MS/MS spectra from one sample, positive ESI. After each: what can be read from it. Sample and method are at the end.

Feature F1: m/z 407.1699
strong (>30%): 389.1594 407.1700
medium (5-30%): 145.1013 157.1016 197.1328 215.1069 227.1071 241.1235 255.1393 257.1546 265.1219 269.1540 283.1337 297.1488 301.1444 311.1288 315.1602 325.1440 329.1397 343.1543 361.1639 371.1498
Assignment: Fragment formulas: 389.1594 C21H25O7+, 371.1498 C21H23O6+, 343.1543 C20H23O5+, 325.1440 C20H21O4+, 315.1602 C19H23O4+, 301.1444 C18H21O4+. Ion C21H27O8+, likely [M+H]+ of C21H26O8; structure open. tR 5.8 min.

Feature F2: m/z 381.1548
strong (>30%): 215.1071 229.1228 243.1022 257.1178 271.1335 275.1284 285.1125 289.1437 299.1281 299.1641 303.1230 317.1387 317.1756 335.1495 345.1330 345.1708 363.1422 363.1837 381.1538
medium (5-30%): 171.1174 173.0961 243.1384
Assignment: Fragment formulas: 335.1495 C18H23O6+, 317.1387 C18H21O5+, 299.1281 C18H19O4+. Ion C19H25O8+, likely [M+H]+ of C19H24O8; structure open. tR 5.8 min.

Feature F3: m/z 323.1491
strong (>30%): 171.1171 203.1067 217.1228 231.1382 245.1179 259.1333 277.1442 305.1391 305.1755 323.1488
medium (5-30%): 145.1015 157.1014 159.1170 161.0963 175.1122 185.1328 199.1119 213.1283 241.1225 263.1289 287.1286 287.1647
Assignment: Fragments: 305.1391 C17H21O5+, 277.1442 C16H21O4+, 259.1333 C16H19O3+, 245.1179 C15H17O3+, 231.1382 C15H19O2+, 217.1228 C14H17O2+. Ion C17H23O6+, likely [M+H]+ of C17H22O6; structure open. tR 5.8 min.

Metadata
Source given for the study: environmental samples
Mass spectrometer: Q Exactive
Preparation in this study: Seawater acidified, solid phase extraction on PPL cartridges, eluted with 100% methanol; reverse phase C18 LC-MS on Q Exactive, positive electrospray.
Extract: solid phase extraction (PPL), methanol
Material: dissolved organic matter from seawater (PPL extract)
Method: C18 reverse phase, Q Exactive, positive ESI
Project: Lab ETNP 2017 and 2018
Accession: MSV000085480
